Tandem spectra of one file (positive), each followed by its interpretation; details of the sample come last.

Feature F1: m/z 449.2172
107.0855:8[C8H11+] 119.0856:3 135.0807:3 157.1009:4 197.1320:5[C15H17+] 209.1324:3 213.1272:3 223.1480:3 241.1586:4 267.1373:5[C18H19O2+] 269.1537:5[C18H21O2+] 285.1483:38[C18H21O3+] 297.1470:5 303.1587:4[C18H23O4+] 307.1689:4[C21H23O2+] 309.1848:4[C21H25O2+] 311.1631:4 313.1431:12[C19H21O4+] 325.1789:3 331.1536:29[C19H23O5+] 335.1628:6[C22H23O3+] 353.1745:9[C22H25O4+ loss of C2H8O4] 371.1843:7[C22H27O5+ loss of C2H6O3] 381.1677:6 389.1973:4[C22H29O6+ loss of C2H4O2] 399.1789:25[C23H27O6+ loss of CH6O2] 417.1904:100[C23H29O7+ loss of CH4O] 449.2223:21[C24H33O8+ (precursor)]
Best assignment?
Ion C24H33O8+, likely [M+H]+ of C24H32O8; structure open. Elutes at 9.4 min.

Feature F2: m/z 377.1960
95.0856:25[C7H11+] 107.0855:26[C8H11+] 119.0854:25[C9H11+] 133.1013:25[C10H13+] 145.1010:26[C11H13+] 157.1011:32[C12H13+] 171.1168:36[C13H15+] 173.0964:26[C12H13O+] 183.1165:31[C14H15+] 187.1121:24[C13H15O+] 197.1323:29[C15H17+] 225.1275:36[C16H17O+] 229.1225:29[C15H17O2+] 239.1433:32[C17H19O+] 253.1591:26[C18H21O+] 257.1541:50[C17H21O2+] 267.1375:44[C18H19O2+] 271.1335:25[C17H19O3+] 271.1691:54[C18H23O2+] 281.1534:30[C19H21O2+ loss of C2H8O4] 285.1481:34[C18H21O3+ loss of C3H8O3] 285.1835:25 299.1638:76[C19H23O3+ loss of C2H6O3] 317.1743:54[C19H25O4+ loss of C2H4O2] 327.1581:54[C20H23O4+ loss of CH6O2] 345.1686:68[C20H25O5+ loss of CH4O] 359.1844:52[C21H27O5+ loss of H2O] 377.1944:100[C21H29O6+ (precursor)]
Which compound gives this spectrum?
Composition C21H29O6+; not identified further. Elutes at 9.4 min.

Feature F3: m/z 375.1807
119.0855:17[C9H11+] 121.1011:17[C9H13+] 145.1014:17[C11H13+] 157.1009:18[C12H13+] 159.1168:19[C12H15+] 183.1172:18[C14H15+] 209.1323:20[C16H17+] 211.1481:19[C16H19+] 213.1269:18[C15H17O+] 227.1435:16[C16H19O+] 237.1277:25[C17H17O+] 241.1224:26[C16H17O2+] 255.1378:25[C17H19O2+] 269.1535:21[C18H21O2+] 279.1367:18 283.1332:31[C18H19O3+ loss of C3H8O3] 283.1690:17[C19H23O2+ loss of C2H4O4] 297.1477:30[C19H21O3+ loss of C2H6O3] 297.1843:26[C20H25O2+ loss of CH2O4] 315.1585:33[C19H23O4+ loss of C2H4O2] 315.1960:25 325.1423:18[C20H21O4+ loss of CH6O2] 325.1806:19 343.1541:29[C20H23O5+ loss of CH4O] 343.1904:21 357.1688:17[C21H25O5+ loss of H2O] 357.2062:23 375.1785:100[C21H27O6+ (precursor)]
What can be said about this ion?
Composition C21H27O6+; not identified further. Elutes at 9.5 min.

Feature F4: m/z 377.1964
105.0698:19[C8H9+] 119.0854:21[C9H11+] 157.1012:26[C12H13+] 159.0807:20[C11H11O+] 159.1166:24[C12H15+] 171.1167:25[C13H15+] 173.1325:36[C13H17+] 185.1318:19[C14H17+] 197.1326:22[C15H17+] 215.1068:21[C14H15O2+] 225.1268:27[C16H17O+] 229.1224:23[C15H17O2+] 239.1432:29[C17H19O+] 243.1377:25[C16H19O2+] 253.1588:20[C18H21O+] 257.1166:20[C16H17O3+] 257.1541:33[C17H21O2+] 267.1374:26[C18H19O2+] 271.1688:27[C18H23O2+] 281.1534:28[C19H21O2+ loss of C2H8O4] 285.1479:50[C18H21O3+ loss of C3H8O3] 299.1635:43[C19H23O3+ loss of C2H6O3] 313.1424:19[C19H21O4+ loss of C2H8O2] 317.1746:35[C19H25O4+ loss of C2H4O2] 327.1587:37[C20H23O4+ loss of CH6O2] 345.1700:57[C20H25O5+ loss of CH4O] 359.1847:44[C21H27O5+ loss of H2O] 377.1961:100[C21H29O6+ (precursor)]
Which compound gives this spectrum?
Ion C21H29O6+, likely [M+H]+ of C21H28O6; structure open. Elutes at 9.5 min.

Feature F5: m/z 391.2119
107.0857:19[C8H11+] 119.0855:21[C9H11+] 123.0805:19[C8H11O+] 133.1011:19[C10H13+] 145.1009:17[C11H13+] 149.0235:100[C8H5O3+] 171.1167:25[C13H15+] 177.0907:17[C11H13O2+] 189.0909:16[C12H13O2+] 211.1119:17[C15H15O+] 225.1272:23[C16H17O+] 239.1434:20[C17H19O+] 253.1226:20 253.1581:18[C18H21O+] 267.1386:16 271.1327:18[C17H19O3+] 271.1689:19[C18H23O2+] 281.1536:18[C19H21O2+] 285.1852:22[C19H25O2+] 295.1692:20[C20H23O2+ loss of C2H8O4] 299.1626:30 313.1425:20[C19H21O4+ loss of C3H10O2] 313.1792:43[C20H25O3+ loss of C2H6O3] 331.1912:16[C20H27O4+ loss of C2H4O2] 341.1726:34 359.1853:37[C21H27O5+ loss of CH4O] 373.2015:26[C22H29O5+ loss of H2O] 391.2123:82[C22H31O6+ (precursor)]
Which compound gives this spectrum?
Composition C22H31O6+; not identified further. Elutes at 9.6 min.

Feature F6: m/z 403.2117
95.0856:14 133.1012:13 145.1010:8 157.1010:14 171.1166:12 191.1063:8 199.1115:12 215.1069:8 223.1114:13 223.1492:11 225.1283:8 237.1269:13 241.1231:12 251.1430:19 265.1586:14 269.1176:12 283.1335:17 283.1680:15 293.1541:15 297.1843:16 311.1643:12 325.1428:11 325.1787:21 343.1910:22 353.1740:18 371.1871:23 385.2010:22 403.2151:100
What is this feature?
No confident match or formula. Elutes at 9.6 min.

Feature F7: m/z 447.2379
81.0700:75[C6H9+] 95.0857:75[C7H11+] 105.0700:43[C8H9+] 107.0856:93[C8H11+] 109.1012:78[C8H13+] 119.0856:43[C9H11+] 121.1011:100[C9H13+] 123.0805:87[C8H11O+] 145.1013:45[C11H13+] 149.0960:44[C10H13O+] 157.1012:78[C12H13+] 159.1170:76[C12H15+] 171.1166:42[C13H15+] 173.1325:90[C13H17+] 185.0966:42[C13H13O+] 187.1114:79[C13H15O+] 191.1082:50 203.1064:44[C13H15O2+] 215.1071:45[C14H15O2+] 309.1477:68 323.1628:79 341.1742:44[C21H25O4+] 351.1947:43[C23H27O3+ loss of C2H8O4] 355.1900:70[C22H27O4+ loss of C3H8O3] 369.2053:76[C23H29O4+ loss of C2H6O3] 373.2008:84[C22H29O5+ loss of C3H6O2] 383.2601:45 411.2534:84
What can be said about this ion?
Composition C25H35O7+; not identified further. Elutes at 9.6 min.
Chance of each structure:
- COC1C(=O)C2(C)C(OC)CC3OCC3(OC(C)=O)C2C(OC)C2(O)CC(O)C(C)=C1C2(C)C as [M+H-2H2O]+, p=0.19
- Atranone B, COC1=C(C(C)C)C2CC=C(C)C3OC(C)(O)C4C(=O)OC(=C(C)CCC2(C)OC1=O)C34 as [M+H]+, p=0.10
- other, p=0.71

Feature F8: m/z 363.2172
121.1011:4[C9H13+] 133.1012:5[C10H13+] 135.1170:4[C10H15+] 149.0962:9[C10H13O+] 157.1008:4[C12H13+] 159.1167:6[C12H15+] 161.0961:10[C11H13O+] 171.1170:6[C13H15+] 173.1332:4 187.1120:5[C13H15O+] 197.1329:5[C15H17+] 225.1636:9[C17H21+] 229.1229:5[C15H17O2+] 243.1380:5[C16H19O2+] 243.1743:9[C17H23O+] 253.1595:5[C18H21O+] 257.1534:5[C17H21O2+] 267.1738:7[C19H23O+ loss of C2H8O4] 271.1331:5 271.1691:9[C18H23O2+ loss of C3H8O3] 285.1491:5[C18H21O3+ loss of C3H10O2] 285.1843:42[C19H25O2+ loss of C2H6O3] 289.1797:5[C18H25O3+ loss of C3H6O2] 303.1955:8[C19H27O3+ loss of C2H4O2] 313.1793:11[C20H25O3+ loss of CH6O2] 331.1902:100[C20H27O4+ loss of CH4O] 345.2062:66[C21H29O4+ loss of H2O] 363.2169:13[C21H31O5+ (precursor)]
What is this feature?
Ion C21H31O5+, likely [M+H]+ of C21H30O5; structure open. Elutes at 9.6 min.

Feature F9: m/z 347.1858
95.0855:24[C7H11+] 107.0856:22[C8H11+] 119.0855:21[C9H11+] 157.1014:27[C12H13+] 159.1168:22[C12H15+] 171.1170:31[C13H15+] 173.0963:20[C12H13O+] 185.0966:20[C13H13O+] 199.1118:21[C14H15O+] 199.1481:19[C15H19+] 209.1325:24[C16H17+] 213.0915:18[C14H13O2+] 213.1287:29 227.1066:33[C15H15O2+] 227.1427:35[C16H19O+] 237.1272:23[C17H17O+] 241.1222:26[C16H17O2+] 241.1595:24[C17H21O+] 255.1385:31[C17H19O2+ loss of C3H8O3] 269.1534:38[C18H21O2+ loss of C2H6O3] 269.1890:19[C19H25O+ loss of CH2O4] 287.1638:41[C18H23O3+ loss of C2H4O2] 297.1483:20[C19H21O3+ loss of CH6O2] 301.1812:25[C19H25O3+ loss of CH2O2] 315.1588:46[C19H23O4+ loss of CH4O] 315.1959:23 329.1752:34[C20H25O4+ loss of H2O] 347.1852:100[C20H27O5+ (precursor)]
What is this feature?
Composition C20H27O5+; not identified further. Elutes at 9.6 min.

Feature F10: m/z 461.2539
81.0701:65[C6H9+] 95.0857:37[C7H11+] 107.0855:69[C8H11+] 109.0648:86[C7H9O+] 119.0856:100[C9H11+] 121.1014:63[C9H13+] 123.0803:42[C8H11O+] 135.0805:40[C9H11O+] 143.0859:65[C11H11+] 145.1015:90[C11H13+] 147.1173:36[C11H15+] 149.0960:39[C10H13O+] 173.0964:73[C12H13O+] 175.1116:75[C12H15O+] 177.0915:39[C11H13O2+] 183.1165:36[C14H15+] 187.1118:36[C13H15O+] 197.1325:38[C15H17+] 199.1121:36[C14H15O+] 281.1533:62[C19H21O2+] 309.1484:63 351.1586:40 351.1967:38[C23H27O3+] 369.2067:61[C23H29O4+ loss of C3H8O3] 383.2226:67[C24H31O4+ loss of C2H6O3] 411.2173:38[C25H31O5+ loss of CH6O2] 429.1905:83 443.2437:39[C26H35O6+ loss of H2O]
Which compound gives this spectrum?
Tentative composition C26H37O7+. Elutes at 9.7 min.

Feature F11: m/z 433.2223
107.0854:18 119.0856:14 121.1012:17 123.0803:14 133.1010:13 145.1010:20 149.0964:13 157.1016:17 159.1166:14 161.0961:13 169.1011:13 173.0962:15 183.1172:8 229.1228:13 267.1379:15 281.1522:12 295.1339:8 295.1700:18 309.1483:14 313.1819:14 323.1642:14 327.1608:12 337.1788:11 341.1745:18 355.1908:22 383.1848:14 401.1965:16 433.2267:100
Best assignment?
No annotation. Elutes at 9.7 min.

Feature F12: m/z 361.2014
107.0855:25[C8H11+] 119.0856:24[C9H11+] 126.0915:21 133.1013:24[C10H13+] 135.0803:22[C9H11O+] 157.1014:21[C12H13+] 161.0963:22[C11H13O+] 171.1170:31[C13H15+] 185.0962:22[C13H13O+] 195.1167:21[C15H15+] 199.1122:25[C14H15O+] 223.1477:20[C17H19+] 227.1064:30[C15H15O2+] 227.1427:20[C16H19O+] 241.1222:21[C16H17O2+] 241.1589:37[C17H21O+] 255.1380:25[C17H19O2+] 269.1179:21 269.1534:32[C18H21O2+ loss of C3H8O3] 283.1690:52[C19H23O2+ loss of C2H6O3] 287.1641:25[C18H23O3+ loss of C3H6O2] 301.1432:30[C18H21O4+ loss of C3H8O] 301.1789:41[C19H25O3+ loss of C2H4O2] 311.1629:23[C20H23O3+ loss of CH6O2] 329.1373:23 329.1747:54[C20H25O4+ loss of CH4O] 343.1908:40[C21H27O4+ loss of H2O] 361.2004:100[C21H29O5+ (precursor)]
What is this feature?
Composition C21H29O5+; not identified further. Elutes at 9.7 min.

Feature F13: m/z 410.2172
95.0858:10[C7H11+] 113.0232:9[C5H5O3+] 157.1015:10[C12H13+] 167.0699:16[C9H11O3+] 173.0959:11[C12H13O+] 199.1114:9[C14H15O+] 209.0808:14[C11H13O4+] 227.1427:14[C16H19O+] 255.0860:25[C12H15O6+] 255.1391:16 269.1011:57[C13H17O6+] 273.1491:11[C17H21O3+] 283.1696:11[C19H23O2+] 287.1642:18[C18H23O3+] 301.1434:14[C18H21O4+] 301.1797:11[C19H25O3+] 315.1584:36[C19H23O4+ loss of C2H9NO3] 315.1944:16[C20H27O3+ loss of CH5NO4] 333.1700:20[C19H25O5+ loss of C2H7NO2] 343.1527:17[C20H23O5+ loss of CH9NO2] 343.1866:18 347.1847:12[C20H27O5+ loss of CH5NO2] 357.1679:9 361.1641:22[C20H25O6+ loss of CH7NO] 361.1997:20 375.1787:100[C21H27O6+ loss of H2O + NH3] 375.2182:17 393.1864:16
Which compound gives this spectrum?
Ion C21H32NO7+, likely [M+NH4]+ of C21H28O7; structure open. Elutes at 9.7 min.

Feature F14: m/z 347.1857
81.0700:24[C6H9+] 93.0699:21[C7H9+] 95.0856:24[C7H11+] 107.0856:28[C8H11+] 109.1011:26[C8H13+] 121.1012:23[C9H13+] 133.1010:27[C10H13+] 157.1013:36[C12H13+] 159.1169:23[C12H15+] 171.1168:38[C13H15+] 173.0966:22[C12H13O+] 199.1111:23[C14H15O+] 199.1482:32[C15H19+] 209.1323:24[C16H17+] 213.1271:37[C15H17O+] 217.1221:22[C14H17O2+] 227.1436:36[C16H19O+] 241.1591:26[C17H21O+] 255.1382:40[C17H19O2+ loss of C3H8O3] 269.1535:41[C18H21O2+ loss of C2H6O3] 273.1490:26[C17H21O3+ loss of C3H6O2] 287.1638:51[C18H23O3+ loss of C2H4O2] 297.1478:27[C19H21O3+ loss of CH6O2] 315.1583:45[C19H23O4+ loss of CH4O] 315.1960:39 329.1747:37[C20H25O4+ loss of H2O] 329.2122:22 347.1847:100[C20H27O5+ (precursor)]
Identity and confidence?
Composition C20H27O5+; not identified further. Elutes at 9.7 min.

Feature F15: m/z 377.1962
93.0700:26[C7H9+] 107.0856:30[C8H11+] 119.0857:38[C9H11+] 145.1011:26[C11H13+] 157.1013:26[C12H13+] 159.1169:31[C12H15+] 169.1015:25[C13H13+] 171.1166:33[C13H15+] 173.0961:34[C12H13O+] 183.1173:33[C14H15+] 185.1320:25[C14H17+] 197.1330:31[C15H17+] 211.1119:25[C15H15O+] 211.1479:29[C16H19+] 225.1273:32[C16H17O+] 239.1434:30[C17H19O+] 243.1389:43[C16H19O2+] 257.1538:38[C17H21O2+] 267.1390:45[C18H19O2+] 271.1687:37[C18H23O2+] 285.1477:66[C18H21O3+ loss of C3H8O3] 299.1636:54[C19H23O3+ loss of C2H6O3] 303.1581:25[C18H23O4+ loss of C3H6O2] 317.1736:46[C19H25O4+ loss of C2H4O2] 327.1593:57[C20H23O4+ loss of CH6O2] 345.1696:69[C20H25O5+ loss of CH4O] 359.1849:31[C21H27O5+ loss of H2O] 377.1962:100[C21H29O6+ (precursor)]
Which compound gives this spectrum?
Ion C21H29O6+, likely [M+H]+ of C21H28O6; structure open. Elutes at 9.8 min.

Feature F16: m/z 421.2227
93.0699:18[C7H9+] 95.0855:19[C7H11+] 119.0857:19[C9H11+] 121.0648:18[C8H9O+] 121.1010:19[C9H13+] 133.1016:23[C10H13+] 143.0858:18[C11H11+] 145.1013:21[C11H13+] 157.1011:22[C12H13+] 171.1168:22[C13H15+] 173.0962:23[C12H13O+] 185.0953:20[C13H13O+] 219.1011:18[C13H15O3+] 227.1424:20[C16H19O+] 255.1390:18[C17H19O2+] 269.1538:27[C18H21O2+] 283.1369:13 283.1688:28[C19H23O2+] 297.1474:23 301.1421:18 311.1636:22[C20H23O3+] 325.1795:26[C21H25O3+ loss of C2H8O4] 329.1745:27[C20H25O4+ loss of C3H8O3] 343.1906:23[C21H27O4+ loss of C2H6O3] 371.1847:23[C22H27O5+ loss of CH6O2] 389.1966:32[C22H29O6+ loss of CH4O] 403.2091:23 421.2247:100[C23H33O7+ (precursor)]
What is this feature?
Composition C23H33O7+; not identified further. Elutes at 9.8 min.

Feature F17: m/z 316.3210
85.1014:2[C6H13+] 88.0758:11 106.0863:22 203.1794:1 298.3096:1[C19H40NO+ loss of H2O] 316.3209:100[C19H42NO2+ (precursor)]
Identity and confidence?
Composition C19H42NO2+; not identified further. Elutes at 9.9 min.

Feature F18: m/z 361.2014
95.0857:18[C7H11+] 119.0855:26[C9H11+] 121.1012:22[C9H13+] 157.1015:23[C12H13+] 171.1168:24[C13H15+] 173.0958:29[C12H13O+] 183.1168:20[C14H15+] 185.1324:23[C14H17+] 195.1175:22[C15H15+] 199.1114:20[C14H15O+] 209.1318:18[C16H17+] 223.1482:20[C17H19+] 227.1069:24[C15H15O2+] 227.1435:26[C16H19O+] 237.1276:22 241.1225:21[C16H17O2+] 241.1595:23[C17H21O+] 255.1745:21[C18H23O+] 269.1165:23 269.1529:32[C18H21O2+ loss of C3H8O3] 283.1687:46[C19H23O2+ loss of C2H6O3] 301.1435:21[C18H21O4+ loss of C3H8O] 301.1799:47[C19H25O3+ loss of C2H4O2] 311.1632:31[C20H23O3+ loss of CH6O2] 315.1952:25[C20H27O3+ loss of CH2O2] 329.1744:46[C20H25O4+ loss of CH4O] 343.1895:40[C21H27O4+ loss of H2O] 361.2003:100[C21H29O5+ (precursor)]
What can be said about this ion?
Composition C21H29O5+; not identified further. Elutes at 9.9 min.

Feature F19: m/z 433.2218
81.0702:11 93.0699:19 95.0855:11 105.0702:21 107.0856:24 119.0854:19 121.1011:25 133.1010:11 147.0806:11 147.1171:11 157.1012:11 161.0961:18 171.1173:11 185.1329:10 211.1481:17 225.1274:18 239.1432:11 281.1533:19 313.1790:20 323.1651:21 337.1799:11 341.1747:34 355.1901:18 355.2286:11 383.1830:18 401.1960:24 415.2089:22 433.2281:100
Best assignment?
Not annotated. Elutes at 9.9 min.

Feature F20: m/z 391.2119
81.0700:18[C6H9+] 109.1012:19[C8H13+] 119.0858:24[C9H11+] 147.0802:18[C10H11O+] 149.0235:100[C8H5O3+] 157.1010:25[C12H13+] 159.1170:20[C12H15+] 173.0963:18[C12H13O+] 177.0904:17[C11H13O2+] 183.1164:18[C14H15+] 197.0960:18[C14H13O+] 211.1484:23[C16H19+] 225.1281:11[C16H17O+] 229.1220:11[C15H17O2+] 239.1433:31[C17H19O+] 243.1372:24[C16H19O2+] 253.1584:29[C18H21O+] 257.1536:21[C17H21O2+] 271.1689:34[C18H23O2+] 281.1531:35[C19H21O2+] 299.1639:37[C19H23O3+ loss of C3H8O3] 313.1798:29[C20H25O3+ loss of C2H6O3] 317.1747:17[C19H25O4+ loss of C3H6O2] 331.1897:28[C20H27O4+ loss of C2H4O2] 341.1753:38[C21H25O4+ loss of CH6O2] 359.1838:48[C21H27O5+ loss of CH4O] 373.2006:25[C22H29O5+ loss of H2O] 391.2131:64[C22H31O6+ (precursor)]
Best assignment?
Composition C22H31O6+; not identified further. Elutes at 9.9 min.

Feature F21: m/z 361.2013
95.0857:15[C7H11+] 119.0855:17[C9H11+] 121.1012:28[C9H13+] 133.1009:22[C10H13+] 145.1013:16[C11H13+] 157.1011:22[C12H13+] 159.1169:30[C12H15+] 161.1322:27[C12H17+] 171.1168:22[C13H15+] 185.1323:18[C14H17+] 187.1118:15[C13H15O+] 199.1485:25[C15H19+] 201.1281:20[C14H17O+] 227.1070:15[C15H15O2+] 227.1431:17[C16H19O+] 229.1227:23[C15H17O2+] 235.1692:25[C15H23O2+] 241.1583:15[C17H21O+] 247.1318:21 269.1541:28[C18H21O2+ loss of C3H8O3] 273.1852:18[C18H25O2+ loss of C3H4O3] 283.1684:23[C19H23O2+ loss of C2H6O3] 287.1635:22[C18H23O3+ loss of C3H6O2] 301.1785:26 311.1636:27[C20H23O3+ loss of CH6O2] 329.1747:41[C20H25O4+ loss of CH4O] 343.1898:22[C21H27O4+ loss of H2O] 361.2009:100[C21H29O5+ (precursor)]
Identity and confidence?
Composition C21H29O5+; not identified further. Elutes at 10.0 min.

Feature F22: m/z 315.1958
81.0701:15[C6H9+] 95.0856:19[C7H11+] 107.0857:15[C8H11+] 109.1012:30[C8H13+] 121.1012:18[C9H13+] 131.0855:14[C10H11+] 133.1014:13[C10H13+] 145.1015:19[C11H13+] 149.0598:19[C9H9O2+] 157.1015:13[C12H13+] 159.1172:16[C12H15+] 171.1169:17[C13H15+] 185.0962:18[C13H13O+] 185.1326:19[C14H17+] 187.1485:25[C14H19+] 195.1173:21[C15H15+] 209.1324:16[C16H17+] 211.1484:14[C16H19+] 213.1270:16[C15H17O+] 223.1122:20 239.1429:14[C17H19O+ loss of C3H8O2] 241.1222:17[C16H17O2+ loss of C4H10O] 255.1384:35[C17H19O2+ loss of C3H8O] 255.1756:19[C18H23O+ loss of C2H4O2] 269.1897:28[C19H25O+ loss of CH2O2] 283.1318:19 297.1846:39[C20H25O2+ loss of H2O] 315.1956:100[C20H27O3+ (precursor)]
What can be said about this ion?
Composition C20H27O3+; not identified further. Elutes at 10.1 min.

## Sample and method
Source given for the study: environmental samples
Mass spectrometer: Q Exactive
This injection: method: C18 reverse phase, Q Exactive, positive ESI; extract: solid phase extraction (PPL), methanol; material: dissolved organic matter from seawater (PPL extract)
Dataset: Lab ETNP 2017 and 2018
